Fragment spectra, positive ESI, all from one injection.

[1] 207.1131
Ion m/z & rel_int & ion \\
60.0442 & 0.012 &  \\
82.0654 & 0.015 &  \\
84.9598 & 0.023 &  \\
94.0292 & 0.019 & C5H4NO+ \\
114.0917 & 0.443 & C6H12NO+ (loss of C5H3NO) \\
115.0950 & 0.023 &  \\
140.1073 & 0.017 &  \\
163.0129 & 0.015 &  \\
175.0865 & 0.019 & C10H11N2O+ (loss of CH4O) \\
207.1131 & 1.000 & precursor \\
-> The ion is C11H15N2O2+. RT = 3.6 min.
Structure candidates for C11H16N2O3 [M+H-H2O]+, most likely first: COC1CC(CO)N(C(=O)c2ccc[nH]2)C1 0.21; not listed 0.79

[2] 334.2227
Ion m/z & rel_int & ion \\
69.0702 & 0.246 & C5H9+ \\
97.0651 & 1.000 & C6H9O+ \\
99.0443 & 0.226 & C5H7O2+ \\
101.0600 & 0.393 & C5H9O2+ \\
109.0648 & 0.213 & C7H9O+ \\
113.0601 & 0.478 & C6H9O2+ \\
115.0756 & 0.232 & C6H11O2+ \\
123.0808 & 0.201 & C8H11O+ \\
149.0601 & 0.225 & C9H9O2+ \\
169.0861 & 0.234 & C9H13O3+ \\
-> Ion C16H32NO6+, likely [M+NH4]+ of C16H28O6; structure open. RT = 3.7 min

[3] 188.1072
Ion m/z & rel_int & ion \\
91.0543 & 0.260 & C7H7+ (loss of C5H7NO) \\
109.0650 & 0.096 & C7H9O+ (loss of C5H5N) \\
110.0600 & 0.082 & C6H8NO+ (loss of C6H6) \\
111.0807 & 0.215 & C7H11O+ (loss of C5H3N) \\
122.0602 & 0.054 & C7H8NO+ (loss of C5H6) \\
123.0805 & 0.051 & C8H11O+ (loss of C4H3N) \\
125.0963 & 0.208 &  \\
143.0852 & 0.052 & C11H11+ (loss of CH3NO) \\
153.0910 & 0.109 &  \\
188.1070 & 1.000 & precursor \\
-> The ion is C12H14NO+. RT = 3.6 min

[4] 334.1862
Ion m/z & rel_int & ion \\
69.0702 & 0.267 & C5H9+ \\
95.0856 & 0.186 & C7H11+ \\
97.0649 & 1.000 & C6H9O+ \\
99.0440 & 0.192 & C5H7O2+ \\
101.0598 & 0.496 & C5H9O2+ \\
109.0651 & 0.197 & C7H9O+ \\
113.0599 & 0.585 & C6H9O2+ \\
115.0755 & 0.196 & C6H11O2+ \\
123.0807 & 0.186 & C8H11O+ \\
149.0599 & 0.256 & C9H9O2+ \\
-> Ion C15H28NO7+, likely [M+NH4]+ of C15H24O7; structure open. RT = 3.8 min.
Structure candidates for C15H24O7 [M+NH4]+, most likely first: CC1(C)OCC(C2OC(C)(C)OC2C2OC(C)(C)OC2=O)O1 0.11; not listed 0.89

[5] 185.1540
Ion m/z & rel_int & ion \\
69.0702 & 0.129 & C5H9+ \\
83.0858 & 0.124 & C6H11+ \\
85.0650 & 0.227 & C5H9O+ \\
107.0858 & 0.163 & C8H11+ (loss of C3H10O2) \\
109.0651 & 0.109 &  \\
109.1014 & 0.196 & C8H13+ (loss of C3H8O2) \\
123.1171 & 1.000 & C9H15+ (loss of C2H6O2) \\
124.1205 & 0.263 &  \\
149.1325 & 0.137 & C11H17+ (loss of 2 H2O) \\
167.1432 & 0.144 & C11H19O+ (loss of H2O) \\
-> Ion C11H21O2+, likely [M+H]+ of C11H20O2; structure open. RT = 3.9 min

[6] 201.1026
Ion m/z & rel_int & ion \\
56.0499 & 0.020 & C3H6N+ \\
91.0543 & 0.052 & C7H7+ \\
105.0698 & 0.018 & C8H9+ (loss of C4H4N2O) \\
118.0653 & 0.118 & C8H8N+ (loss of C4H5NO) \\
119.0684 & 0.017 &  \\
123.0810 & 0.011 & C8H11O+ (loss of C4H2N2) \\
158.0969 & 0.010 & C11H12N+ (loss of HNCO) \\
173.1080 & 0.010 & C11H13N2+ (loss of CO) \\
174.1278 & 0.011 &  \\
201.1027 & 1.000 & precursor \\
-> Ion C12H13N2O+, likely [M+H]+ of C12H12N2O; structure open. RT = 3.8 min.
Structure candidates for C12H12N2O [M+H]+, most likely first: 4-benzylidene-2-ethyl-1H-imidazol-5-one, CCC1=NC(=Cc2ccccc2)C(=O)N1 0.38; not listed 0.62

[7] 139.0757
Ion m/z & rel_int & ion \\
57.0622 & 0.024 &  \\
79.0546 & 0.032 & C6H7+ (loss of C2H4O2) \\
87.0531 & 0.024 &  \\
93.0701 & 0.045 & C7H9+ (loss of CH2O2) \\
95.0857 & 0.043 & C7H11+ (loss of CO2) \\
97.0649 & 0.210 & C6H9O+ (loss of C2H2O) \\
111.0806 & 0.057 & C7H11O+ (loss of CO) \\
121.1015 & 0.119 &  \\
126.0114 & 0.022 &  \\
139.0758 & 1.000 & precursor \\
-> The ion is C8H11O2+. RT = 3.7 min.
Structure candidates for C8H10O2 [M+H]+, most likely first: 2-Acetyl-3,5-dimethylfuran, CC(=O)c1oc(C)cc1C 0.05; 3-Acetyl-2,5-dimethylfuran, CC(=O)c1cc(C)oc1C 0.05; 1-(4,5-dimethylfuran-2-yl)ethanone, CC(=O)c1cc(C)c(C)o1 0.04; [(E)-hex-2-en-4-ynyl] acetate, CC#CC=CCOC(C)=O 0.03; not listed 0.83

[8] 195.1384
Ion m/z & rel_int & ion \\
89.0597 & 0.240 &  \\
99.0442 & 0.272 & C5H7O2+ (loss of C7H12) \\
107.0857 & 0.260 & C8H11+ (loss of C4H8O2) \\
119.0857 & 0.328 & C9H11+ (loss of C3H8O2) \\
121.1014 & 0.684 & C9H13+ (loss of C3H6O2) \\
135.1171 & 0.249 & C10H15+ (loss of C2H4O2) \\
137.0965 & 1.000 & C9H13O+ (loss of C3H6O) \\
149.1329 & 0.285 & C11H17+ (loss of CH2O2) \\
159.1167 & 0.256 & C12H15+ (loss of 2 H2O) \\
177.1274 & 0.383 & C12H17O+ (loss of H2O) \\
-> The ion is C12H19O2+. RT = 3.7 min

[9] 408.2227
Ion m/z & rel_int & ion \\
57.0340 & 0.271 & C3H5O+ \\
59.0496 & 0.208 & C3H7O+ \\
71.0496 & 0.189 & C4H7O+ \\
95.0854 & 0.182 & C7H11+ \\
97.0649 & 1.000 & C6H9O+ \\
99.0442 & 0.303 & C5H7O2+ \\
101.0601 & 0.448 & C5H9O2+ \\
109.0651 & 0.223 & C7H9O+ \\
113.0598 & 0.410 & C6H9O2+ \\
115.0756 & 0.238 & C6H11O2+ \\
-> Ion C18H34NO9+, likely [M+NH4]+ of C18H30O9; structure open. RT = 3.8 min

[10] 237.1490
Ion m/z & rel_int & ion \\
94.0288 & 0.234 &  \\
95.0859 & 0.065 & C7H11+ \\
119.0857 & 0.081 & C9H11+ \\
123.0806 & 0.294 & C8H11O+ \\
135.1172 & 0.190 & C10H15+ \\
137.0965 & 0.409 & C9H13O+ \\
159.1170 & 0.491 & C12H15+ (loss of C2H6O3) \\
161.0964 & 0.091 & C11H13O+ (loss of C3H8O2) \\
177.1279 & 0.162 & C12H17O+ (loss of C2H4O2) \\
179.1070 & 1.000 & C11H15O2+ (loss of C3H6O) \\
-> The ion is C14H21O3+. RT = 3.7 min

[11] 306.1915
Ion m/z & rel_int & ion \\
71.0494 & 0.093 & C4H7O+ \\
79.0546 & 0.081 & C6H7+ \\
93.0699 & 0.076 & C7H9+ \\
95.0856 & 0.084 & C7H11+ \\
97.0650 & 0.406 & C6H9O+ \\
99.0442 & 0.170 & C5H7O2+ \\
101.0597 & 0.154 & C5H9O2+ \\
111.0808 & 0.188 & C7H11O+ \\
113.0599 & 1.000 & C6H9O2+ \\
123.0808 & 0.139 & C8H11O+ \\
-> Ion C14H28NO6+, likely [M+NH4]+ of C14H24O6; structure open. RT = 4.0 min

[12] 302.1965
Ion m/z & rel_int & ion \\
95.0856 & 0.158 & C7H11+ \\
97.0650 & 0.623 & C6H9O+ \\
99.0441 & 1.000 & C5H7O2+ \\
101.0599 & 0.173 & C5H9O2+ \\
109.0651 & 0.178 & C7H9O+ \\
113.0597 & 0.226 & C6H9O2+ \\
115.0757 & 0.172 & C6H11O2+ \\
123.0804 & 0.283 & C8H11O+ \\
127.0759 & 0.220 & C7H11O2+ \\
157.0861 & 0.157 & C8H13O3+ \\
-> Ion C15H28NO5+, likely [M+NH4]+ of C15H24O5; structure open. RT = 4.0 min

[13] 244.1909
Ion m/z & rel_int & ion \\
81.0701 & 0.124 & C6H9+ \\
83.0858 & 0.109 & C6H11+ \\
121.1015 & 0.129 & C9H13+ \\
163.1483 & 0.315 & C12H19+ (loss of CH7NO3) \\
180.1750 & 0.590 & C12H22N+ (loss of CH2O2 + H2O) \\
181.1589 & 0.140 & C12H21O+ (loss of CH5NO2) \\
198.1858 & 0.101 & C12H24NO+ (loss of CH2O2) \\
208.1702 & 0.242 & C13H22NO+ (loss of 2 H2O) \\
226.1805 & 1.000 & C13H24NO2+ (loss of H2O) \\
227.1838 & 0.094 &  \\
-> Ion C13H26NO3+, likely [M+H]+ of C13H25NO3; structure open. RT = 3.9 min.
Structure candidates for C13H25NO3 [M+H]+, most likely first: 13-amino-13-oxotridecanoic acid, NC(=O)CCCCCCCCCCCC(=O)O (in silico) 0.21; not listed 0.79

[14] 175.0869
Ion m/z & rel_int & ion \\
81.0411 & 0.016 &  \\
96.0447 & 0.016 & C5H6NO+ (loss of C5H5N) \\
111.1497 & 0.014 &  \\
130.0658 & 0.016 & C9H8N+ (loss of CH3NO) \\
131.0857 & 0.020 &  \\
147.0554 & 0.037 & C8H7N2O+ (loss of C2H4) \\
175.0865 & 1.000 & precursor \\
-> The ion is C10H11N2O+. RT = 3.4 min

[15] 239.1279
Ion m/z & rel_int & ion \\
59.0497 & 0.077 & C3H7O+ \\
101.0599 & 0.143 & C5H9O2+ \\
105.0337 & 0.658 & C7H5O+ \\
121.1014 & 0.264 & C9H13+ \\
123.0807 & 1.000 & C8H11O+ \\
139.1118 & 0.063 & C9H15O+ \\
149.0597 & 0.066 & C9H9O2+ (loss of C4H10O2) \\
163.0756 & 0.513 & C10H11O2+ (loss of C3H8O2) \\
163.1122 & 0.133 & C11H15O+ (loss of C2H4O3) \\
203.1431 & 0.048 &  \\
-> Ion C13H19O4+, likely [M+H]+ of C13H18O4; structure open. RT = 3.9 min.
Structure candidates for C13H18O4 [M+H]+, most likely first: 1-(2-hydroxypropoxy)propan-2-yl benzoate, CC(O)COCC(C)OC(=O)c1ccccc1 0.13; 2-(2-hydroxypropoxy)propyl benzoate, CC(O)COC(C)COC(=O)c1ccccc1 0.04; 1-(1-hydroxypropan-2-yloxy)propan-2-yl benzoate, CC(CO)OCC(C)OC(=O)c1ccccc1 0.03; not listed 0.80

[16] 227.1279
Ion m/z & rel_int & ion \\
97.0651 & 0.291 & C6H9O+ \\
109.0650 & 0.726 & C7H9O+ \\
113.0599 & 0.486 & C6H9O2+ \\
121.1013 & 0.427 & C9H13+ \\
123.0807 & 1.000 & C8H11O+ \\
135.0807 & 0.391 & C9H11O+ (loss of C3H8O3) \\
149.0963 & 0.325 & C10H13O+ (loss of C2H6O3) \\
151.1117 & 0.237 & C10H15O+ (loss of C2H4O3) \\
169.0860 & 0.521 & C9H13O3+ (loss of C3H6O) \\
193.1224 & 0.224 &  \\
-> The ion is C12H19O4+. RT = 3.5 min

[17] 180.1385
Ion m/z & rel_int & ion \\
110.0602 & 0.101 & C6H8NO+ (loss of C5H10) \\
111.9685 & 0.081 &  \\
112.0760 & 0.032 & C6H10NO+ (loss of C5H8) \\
121.1012 & 0.089 & C9H13+ (loss of C2H5NO) \\
123.0807 & 0.543 & C8H11O+ (loss of C3H7N) \\
124.0761 & 0.105 & C7H10NO+ (loss of C4H8) \\
137.0966 & 0.059 & C9H13O+ (loss of C2H5N) \\
138.0914 & 0.086 & C8H12NO+ (loss of C3H6) \\
152.1069 & 0.046 & C9H14NO+ (loss of C2H4) \\
180.1385 & 1.000 & precursor \\
-> The ion is C11H18NO+. RT = 3.9 min

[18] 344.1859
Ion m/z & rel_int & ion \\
97.0648 & 0.053 & C6H9O+ \\
99.0441 & 0.052 & C5H7O2+ \\
105.0336 & 0.200 & C7H5O+ \\
123.0806 & 0.085 & C8H11O+ \\
163.0757 & 0.221 & C10H11O2+ \\
256.1320 & 0.059 &  \\
270.1492 & 0.192 & C17H20NO2+ (loss of C3H6O2) \\
298.1806 & 1.000 & C19H24NO2+ (loss of CH2O2) \\
299.1845 & 0.157 &  \\
344.1854 & 0.185 & precursor \\
-> The ion is C20H26NO4+. RT = 3.6 min

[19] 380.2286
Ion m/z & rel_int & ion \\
57.0340 & 0.239 & C3H5O+ \\
59.0497 & 0.160 & C3H7O+ \\
69.0703 & 0.192 & C5H9+ \\
95.0856 & 0.157 & C7H11+ \\
97.0650 & 1.000 & C6H9O+ \\
99.0442 & 0.800 & C5H7O2+ \\
101.0598 & 0.337 & C5H9O2+ \\
111.0812 & 0.309 & C7H11O+ \\
113.0600 & 0.504 & C6H9O2+ \\
123.0808 & 0.323 & C8H11O+ \\
-> Ion C17H34NO8+, likely [M+NH4]+ of C17H30O8; structure open. RT = 4.0 min

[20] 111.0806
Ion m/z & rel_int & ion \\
55.0547 & 0.120 & C4H7+ (loss of C3H4O) \\
69.0449 & 0.048 &  \\
81.0701 & 0.042 & C6H9+ (loss of CH2O) \\
83.0857 & 0.064 & C6H11+ (loss of CO) \\
87.0042 & 0.067 &  \\
91.0544 & 0.071 &  \\
93.0701 & 0.251 & C7H9+ (loss of H2O) \\
100.0242 & 0.059 &  \\
105.0036 & 0.043 &  \\
111.0807 & 1.000 & precursor \\
-> The ion is C7H11O+. RT = 3.9 min

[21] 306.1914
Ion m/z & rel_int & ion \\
57.0340 & 0.090 & C3H5O+ \\
59.0497 & 0.104 & C3H7O+ \\
67.0546 & 0.126 & C5H7+ \\
69.0703 & 0.132 & C5H9+ \\
97.0649 & 0.351 & C6H9O+ \\
99.0443 & 0.098 & C5H7O2+ \\
101.0600 & 0.115 & C5H9O2+ \\
111.0808 & 0.161 & C7H11O+ \\
113.0599 & 1.000 & C6H9O2+ \\
114.0635 & 0.112 &  \\
-> Ion C14H28NO6+, likely [M+NH4]+ of C14H24O6; structure open. RT = 3.6 min

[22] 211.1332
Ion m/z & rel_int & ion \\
105.0336 & 0.512 & C7H5O+ \\
107.0855 & 0.248 & C8H11+ \\
109.0651 & 0.361 & C7H9O+ \\
109.1014 & 0.222 & C8H13+ \\
113.0599 & 0.400 & C6H9O2+ (loss of C6H10O) \\
123.0809 & 0.259 & C8H11O+ (loss of C4H8O2) \\
135.0809 & 0.621 & C9H11O+ (loss of C3H8O2) \\
149.0599 & 1.000 & C9H9O2+ (loss of C3H10O) \\
151.1120 & 0.685 & C10H15O+ (loss of C2H4O2) \\
193.1231 & 0.290 & C12H17O2+ (loss of H2O) \\
-> Precursor ion composition C12H19O3+; no structure assigned. RT = 3.5 min

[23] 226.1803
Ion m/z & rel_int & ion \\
81.0703 & 0.388 & C6H9+ \\
83.0858 & 0.384 & C6H11+ \\
95.0857 & 0.281 & C7H11+ \\
107.0859 & 0.428 & C8H11+ \\
121.1015 & 0.349 & C9H13+ \\
123.0808 & 0.265 & C8H11O+ \\
149.1327 & 0.587 & C11H17+ (loss of C2H7NO2) \\
163.1481 & 0.537 & C12H19+ (loss of CH5NO2) \\
180.1753 & 1.000 & C12H22N+ (loss of CH2O2) \\
226.1798 & 0.711 & precursor \\
-> The ion is C13H24NO2+. RT = 3.9 min

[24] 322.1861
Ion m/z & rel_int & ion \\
55.0548 & 0.526 & C4H7+ \\
57.0340 & 0.943 & C3H5O+ \\
69.0339 & 0.639 & C4H5O+ \\
71.0495 & 0.372 & C4H7O+ \\
83.0493 & 0.425 & C5H7O+ \\
95.0856 & 0.819 & C7H11+ \\
97.0650 & 0.584 & C6H9O+ \\
99.0442 & 1.000 & C5H7O2+ \\
111.0807 & 0.910 & C7H11O+ \\
113.0598 & 0.413 & C6H9O2+ \\
-> Ion C14H28NO7+, likely [M+NH4]+ of C14H24O7; structure open. RT = 3.9 min.
Structure candidates for C14H24O7 [M+NH4]+, most likely first: OCC(COCC1CO1)(COCC1CO1)COCC1CO1 0.07; 1,2,4-tris(oxiran-2-ylmethoxy)pentan-3-ol, CC(OCC1CO1)C(O)C(COCC1CO1)OCC1CO1 0.03; not listed 0.90

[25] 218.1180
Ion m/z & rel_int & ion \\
105.0702 & 0.032 & C8H9+ \\
113.0600 & 0.035 & C6H9O2+ \\
123.0799 & 0.055 & C8H11O+ (loss of C5H5NO) \\
141.0906 & 0.045 & C8H13O2+ (loss of C5H3N) \\
155.1061 & 0.037 &  \\
158.0967 & 0.269 & C11H12N+ (loss of C2H4O2) \\
183.1019 & 0.099 &  \\
186.0917 & 0.329 & C12H12NO+ (loss of CH4O) \\
200.1067 & 0.065 & C13H14NO+ (loss of H2O) \\
218.1171 & 1.000 & precursor \\
-> The ion is C13H16NO2+. RT = 3.4 min

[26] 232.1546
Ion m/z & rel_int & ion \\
57.0341 & 0.138 & C3H5O+ \\
69.0703 & 0.200 & C5H9+ \\
95.0856 & 0.342 & C7H11+ \\
97.0649 & 1.000 & C6H9O+ \\
99.0442 & 0.356 & C5H7O2+ \\
101.0601 & 0.153 & C5H9O2+ \\
109.1014 & 0.345 & C8H13+ \\
123.0806 & 0.387 & C8H11O+ \\
137.0966 & 0.426 & C9H13O+ (loss of C2H9NO3) \\
155.1068 & 0.672 & C9H15O2+ (loss of C2H7NO2) \\
-> Ion C11H22NO4+, likely [M+NH4]+ of C11H18O4; structure open. RT = 3.6 min

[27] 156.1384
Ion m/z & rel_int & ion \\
55.0547 & 0.077 & C4H7+ \\
57.0704 & 0.218 & C4H9+ (loss of C5H9NO) \\
69.0703 & 0.038 &  \\
72.0811 & 1.000 & C4H10N+ (loss of C5H8O) \\
85.0650 & 0.129 & C5H9O+ (loss of C4H9N) \\
95.0857 & 0.078 & C7H11+ (loss of C2H7NO) \\
97.0650 & 0.140 & C6H9O+ (loss of C3H9N) \\
99.0441 & 0.075 &  \\
109.1012 & 0.066 & C8H13+ (loss of CH5NO) \\
156.1385 & 0.544 & precursor \\
-> Ion C9H18NO+, likely [M+H]+ of C9H17NO; structure open. RT = 3.7 min

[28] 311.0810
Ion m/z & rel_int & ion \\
92.0495 & 0.191 & C6H6N+ \\
108.0446 & 0.337 & C6H6NO+ \\
155.0695 & 0.067 &  \\
156.0117 & 0.954 & C6H6NO2S+ \\
156.0770 & 1.000 & C6H10N3O2+ \\
157.0152 & 0.114 &  \\
157.0809 & 0.112 &  \\
218.0231 & 0.175 & C6H8N3O4S+ (loss of C6H7N) \\
245.1035 & 0.302 & C12H13N4O2+ (loss of H2O2S) \\
311.0811 & 0.586 & precursor \\
-> Level 2: Sulfadimethoxine | C12H14N4O4S | [M+H]+ | COc1cc(NS(=O)(=O)c2ccc(N)cc2)nc(OC)n1 The isomer Sulfadoxine (COc1ncnc(NS(=O)(=O)c2ccc(N)cc2)c1OC) fits about as well. RT = 3.4 min

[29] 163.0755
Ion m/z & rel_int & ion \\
105.0337 & 1.000 & C7H5O+ (loss of C3H6O) \\
116.0707 & 0.045 &  \\
122.0966 & 0.037 &  \\
163.0752 & 0.305 & precursor \\
-> Ion C10H11O2+, likely [M+H]+ of C10H10O2; structure open. RT = 3.9 min.
Structure candidates for C10H10O2 [M+H]+, most likely first: Allyl benzoate, C=CCOC(=O)c1ccccc1 0.13; Benzoylacetone, CC(=O)CC(=O)c1ccccc1 0.09; 1-(7-methoxycyclohepta-1,3,4,6-tetraen-1-yl)ethanone, COC1=CC=C=CC=C1C(C)=O 0.05; not listed 0.73

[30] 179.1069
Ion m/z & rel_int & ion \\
85.0287 & 0.339 & C4H5O2+ (loss of C7H10) \\
95.0855 & 0.071 & C7H11+ (loss of C4H4O2) \\
97.1016 & 0.134 & C7H13+ (loss of C4H2O2) \\
111.9687 & 0.148 &  \\
121.1015 & 0.145 & C9H13+ (loss of C2H2O2) \\
123.0807 & 1.000 & C8H11O+ (loss of C3H4O) \\
124.0756 & 0.062 &  \\
138.1279 & 0.047 &  \\
139.0758 & 0.069 & C8H11O2+ (loss of C3H4) \\
139.1124 & 0.069 &  \\
-> The ion is C11H15O2+. RT = 4.0 min

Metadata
Organism: Homo sapiens
MS platform: Q Exactive
Preparation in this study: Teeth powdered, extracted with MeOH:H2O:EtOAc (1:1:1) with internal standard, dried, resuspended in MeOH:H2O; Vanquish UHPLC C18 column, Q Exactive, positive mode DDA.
Run details: material: tooth crown (enamel and dentin); treatment: peroxymonosulfate bleaching; method: C18 LC-MS/MS positive mode DDA, Q Exactive
Study: phase 3 300 human teeth samples
